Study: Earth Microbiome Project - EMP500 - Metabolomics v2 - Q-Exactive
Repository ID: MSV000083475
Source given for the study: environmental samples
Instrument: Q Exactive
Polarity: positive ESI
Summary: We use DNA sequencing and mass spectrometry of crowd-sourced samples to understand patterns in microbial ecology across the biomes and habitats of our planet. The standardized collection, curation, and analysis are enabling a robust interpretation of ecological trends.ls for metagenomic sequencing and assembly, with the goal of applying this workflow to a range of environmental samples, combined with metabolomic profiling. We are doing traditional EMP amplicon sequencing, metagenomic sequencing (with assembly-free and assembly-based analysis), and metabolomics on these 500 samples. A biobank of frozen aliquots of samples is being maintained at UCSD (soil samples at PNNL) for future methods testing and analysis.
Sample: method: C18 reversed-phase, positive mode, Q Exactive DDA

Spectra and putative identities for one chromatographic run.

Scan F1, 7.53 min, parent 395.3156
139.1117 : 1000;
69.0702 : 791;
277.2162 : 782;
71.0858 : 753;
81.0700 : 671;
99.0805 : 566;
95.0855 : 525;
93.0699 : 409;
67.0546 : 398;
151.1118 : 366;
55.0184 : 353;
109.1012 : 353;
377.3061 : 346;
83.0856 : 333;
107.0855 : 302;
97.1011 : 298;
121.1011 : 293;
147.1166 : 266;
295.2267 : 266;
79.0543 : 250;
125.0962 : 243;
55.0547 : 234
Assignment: Composition C24H43O4+; not identified further. Class: Fatty Acyls.

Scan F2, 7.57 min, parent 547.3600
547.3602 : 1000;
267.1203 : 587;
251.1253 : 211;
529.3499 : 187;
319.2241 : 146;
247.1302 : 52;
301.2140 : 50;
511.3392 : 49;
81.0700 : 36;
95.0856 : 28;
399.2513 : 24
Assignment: Likely formula C30H52O7 ([M+Na]+, ion C30H52NaO7+).

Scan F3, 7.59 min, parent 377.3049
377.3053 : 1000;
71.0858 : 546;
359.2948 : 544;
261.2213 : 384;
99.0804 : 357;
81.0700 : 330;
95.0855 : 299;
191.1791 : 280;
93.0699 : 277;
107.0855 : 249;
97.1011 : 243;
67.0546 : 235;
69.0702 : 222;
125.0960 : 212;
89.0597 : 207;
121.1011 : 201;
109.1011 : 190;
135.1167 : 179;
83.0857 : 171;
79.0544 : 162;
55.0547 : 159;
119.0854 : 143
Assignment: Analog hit: FA 20:3 | [M+H-H2O]+ | delta +88.0524 | +C4H8O2. That gives C24H41O3+. The formula is firmer than the structure. May be an in-source fragment of F1.

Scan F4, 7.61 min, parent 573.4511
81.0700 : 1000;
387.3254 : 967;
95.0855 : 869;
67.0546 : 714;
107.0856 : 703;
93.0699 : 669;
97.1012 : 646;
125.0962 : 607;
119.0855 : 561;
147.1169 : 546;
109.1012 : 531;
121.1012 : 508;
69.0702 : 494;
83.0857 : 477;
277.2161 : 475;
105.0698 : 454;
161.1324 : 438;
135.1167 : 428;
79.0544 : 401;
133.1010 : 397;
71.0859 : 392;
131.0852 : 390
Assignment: Best ion formula, uncertain: C36H61O5+. This ion alone may not settle the call.

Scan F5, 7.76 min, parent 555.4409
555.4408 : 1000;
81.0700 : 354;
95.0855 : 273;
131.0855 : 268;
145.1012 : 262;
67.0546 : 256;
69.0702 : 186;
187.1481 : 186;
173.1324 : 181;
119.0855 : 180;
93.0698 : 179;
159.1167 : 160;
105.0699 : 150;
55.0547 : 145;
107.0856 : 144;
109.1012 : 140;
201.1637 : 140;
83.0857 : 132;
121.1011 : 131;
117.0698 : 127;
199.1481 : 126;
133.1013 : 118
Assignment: Composition C36H59O4+; not identified further.

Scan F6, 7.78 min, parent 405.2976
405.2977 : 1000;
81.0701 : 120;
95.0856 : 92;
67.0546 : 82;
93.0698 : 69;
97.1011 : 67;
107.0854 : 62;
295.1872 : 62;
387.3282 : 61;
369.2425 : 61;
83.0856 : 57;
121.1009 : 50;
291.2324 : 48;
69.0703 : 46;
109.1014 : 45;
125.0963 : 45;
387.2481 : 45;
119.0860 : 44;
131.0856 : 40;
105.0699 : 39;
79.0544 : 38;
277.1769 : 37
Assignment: Composition C23H42NaO4+; not identified further. This ion alone may not settle the call.

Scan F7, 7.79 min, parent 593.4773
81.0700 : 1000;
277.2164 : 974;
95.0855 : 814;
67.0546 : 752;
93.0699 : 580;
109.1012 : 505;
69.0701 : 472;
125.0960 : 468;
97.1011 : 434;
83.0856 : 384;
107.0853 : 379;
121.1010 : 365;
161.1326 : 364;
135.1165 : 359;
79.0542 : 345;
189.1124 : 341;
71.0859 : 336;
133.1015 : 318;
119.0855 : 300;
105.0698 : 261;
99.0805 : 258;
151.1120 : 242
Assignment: Best ion formula, uncertain: C36H65O6+. This ion alone may not settle the call.

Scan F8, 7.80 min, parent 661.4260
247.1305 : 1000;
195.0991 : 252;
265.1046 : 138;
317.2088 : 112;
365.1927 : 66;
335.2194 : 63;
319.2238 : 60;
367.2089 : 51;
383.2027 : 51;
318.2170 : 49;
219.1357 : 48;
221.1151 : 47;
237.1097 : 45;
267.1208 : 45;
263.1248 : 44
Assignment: No annotation.

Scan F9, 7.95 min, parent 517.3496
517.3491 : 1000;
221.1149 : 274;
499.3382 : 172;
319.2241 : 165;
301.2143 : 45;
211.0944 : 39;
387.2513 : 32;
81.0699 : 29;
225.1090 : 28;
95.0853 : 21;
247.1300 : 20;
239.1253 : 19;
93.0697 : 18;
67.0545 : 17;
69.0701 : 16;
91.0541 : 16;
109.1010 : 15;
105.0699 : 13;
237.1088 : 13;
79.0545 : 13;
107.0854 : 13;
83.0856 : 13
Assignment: Likely formula C29H50O6 ([M+Na]+, ion C29H50NaO6+).

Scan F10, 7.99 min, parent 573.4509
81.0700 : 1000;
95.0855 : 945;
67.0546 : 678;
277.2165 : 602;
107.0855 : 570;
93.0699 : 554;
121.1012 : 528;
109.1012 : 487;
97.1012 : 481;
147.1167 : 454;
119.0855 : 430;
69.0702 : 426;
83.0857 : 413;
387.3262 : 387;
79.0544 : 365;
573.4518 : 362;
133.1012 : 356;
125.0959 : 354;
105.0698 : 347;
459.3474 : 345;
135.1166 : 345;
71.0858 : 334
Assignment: Best ion formula, uncertain: C36H61O5+. This ion alone may not settle the call.

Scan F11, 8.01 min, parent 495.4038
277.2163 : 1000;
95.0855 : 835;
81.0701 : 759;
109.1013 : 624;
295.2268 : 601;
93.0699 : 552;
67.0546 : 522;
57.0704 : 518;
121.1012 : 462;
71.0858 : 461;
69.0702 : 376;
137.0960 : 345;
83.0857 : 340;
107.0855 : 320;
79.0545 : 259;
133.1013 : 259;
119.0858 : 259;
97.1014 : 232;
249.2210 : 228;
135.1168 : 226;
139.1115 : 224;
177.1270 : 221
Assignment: Best ion formula, uncertain: C30H55O5+. This ion alone may not settle the call.

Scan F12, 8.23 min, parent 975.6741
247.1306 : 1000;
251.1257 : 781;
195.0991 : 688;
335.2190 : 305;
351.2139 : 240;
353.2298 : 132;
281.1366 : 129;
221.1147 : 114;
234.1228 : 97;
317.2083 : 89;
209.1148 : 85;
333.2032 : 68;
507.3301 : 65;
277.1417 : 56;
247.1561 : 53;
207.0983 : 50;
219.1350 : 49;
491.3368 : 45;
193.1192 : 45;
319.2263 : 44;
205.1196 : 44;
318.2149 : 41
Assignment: Not annotated.

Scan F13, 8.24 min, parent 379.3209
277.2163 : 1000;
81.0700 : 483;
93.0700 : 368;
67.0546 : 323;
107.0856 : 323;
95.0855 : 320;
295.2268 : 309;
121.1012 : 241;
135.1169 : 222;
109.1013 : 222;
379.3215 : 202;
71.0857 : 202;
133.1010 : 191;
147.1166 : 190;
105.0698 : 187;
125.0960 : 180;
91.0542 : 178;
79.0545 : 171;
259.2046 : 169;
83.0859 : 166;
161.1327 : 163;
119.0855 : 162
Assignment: Composition C24H43O3+; not identified further.

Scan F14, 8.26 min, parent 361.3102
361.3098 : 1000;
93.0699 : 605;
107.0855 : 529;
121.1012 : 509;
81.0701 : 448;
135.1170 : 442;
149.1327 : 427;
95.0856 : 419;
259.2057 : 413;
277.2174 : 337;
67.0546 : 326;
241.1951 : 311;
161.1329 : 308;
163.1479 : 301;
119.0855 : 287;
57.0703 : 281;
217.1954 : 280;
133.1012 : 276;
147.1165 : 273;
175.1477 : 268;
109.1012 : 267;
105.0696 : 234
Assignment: Composition C24H41O2+; not identified further.

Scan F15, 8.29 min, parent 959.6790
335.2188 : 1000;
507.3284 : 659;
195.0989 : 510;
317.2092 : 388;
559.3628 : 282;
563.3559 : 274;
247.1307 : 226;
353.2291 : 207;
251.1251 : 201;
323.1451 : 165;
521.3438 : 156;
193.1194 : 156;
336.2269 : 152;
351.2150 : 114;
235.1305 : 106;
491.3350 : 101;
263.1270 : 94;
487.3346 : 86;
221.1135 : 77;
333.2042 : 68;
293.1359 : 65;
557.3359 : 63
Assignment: No annotation.

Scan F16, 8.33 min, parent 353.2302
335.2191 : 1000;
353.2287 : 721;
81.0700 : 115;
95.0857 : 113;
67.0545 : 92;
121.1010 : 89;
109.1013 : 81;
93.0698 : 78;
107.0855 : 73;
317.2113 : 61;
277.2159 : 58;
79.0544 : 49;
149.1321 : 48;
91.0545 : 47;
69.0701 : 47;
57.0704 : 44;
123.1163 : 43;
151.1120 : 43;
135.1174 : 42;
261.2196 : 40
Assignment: Likely formula C18H34O5 ([M+Na]+, ion C18H34NaO5+).

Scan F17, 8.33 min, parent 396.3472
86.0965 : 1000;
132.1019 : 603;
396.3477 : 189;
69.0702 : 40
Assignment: [M+H]+ of FA 18:1 amide of leucine, C24H45NO3; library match, given at the level the spectrum supports.

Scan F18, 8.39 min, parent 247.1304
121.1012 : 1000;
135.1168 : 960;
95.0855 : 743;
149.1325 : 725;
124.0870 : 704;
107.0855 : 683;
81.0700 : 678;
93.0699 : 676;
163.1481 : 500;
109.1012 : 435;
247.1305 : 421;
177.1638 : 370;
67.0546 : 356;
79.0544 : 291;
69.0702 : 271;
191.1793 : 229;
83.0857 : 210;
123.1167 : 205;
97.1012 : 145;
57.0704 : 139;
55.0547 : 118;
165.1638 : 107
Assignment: Composition C13H20NaO3+; not identified further. This ion alone may not settle the call.

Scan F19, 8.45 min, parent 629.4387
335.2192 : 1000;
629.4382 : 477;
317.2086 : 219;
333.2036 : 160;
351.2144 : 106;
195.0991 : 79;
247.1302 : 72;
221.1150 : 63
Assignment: Likely formula C36H62O7 ([M+Na]+, ion C36H62NaO7+).
Ranked candidates for C36H62O7 [M+Na]+: CCCCCC1OC1CC=CCCCCCCCC(=O)OOC(=O)CCCCCCCC1OC1CC1OC1CCCCC (in silico) 9%; CCCCCC1OC1CC=CCCCCCCCC(=O)OOOC(=O)CCCCCCCC=CCC1OC1CCCCC (in silico) 7%; other 84%

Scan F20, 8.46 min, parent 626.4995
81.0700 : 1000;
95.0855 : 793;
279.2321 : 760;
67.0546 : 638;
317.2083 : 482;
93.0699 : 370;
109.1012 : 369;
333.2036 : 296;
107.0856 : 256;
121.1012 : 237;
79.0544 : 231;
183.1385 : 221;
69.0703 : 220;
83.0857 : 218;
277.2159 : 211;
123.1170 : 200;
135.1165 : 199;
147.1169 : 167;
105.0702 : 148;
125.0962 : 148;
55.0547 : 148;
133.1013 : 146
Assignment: Likely formula C36H64O7 ([M+NH4]+, ion C36H68NO7+).
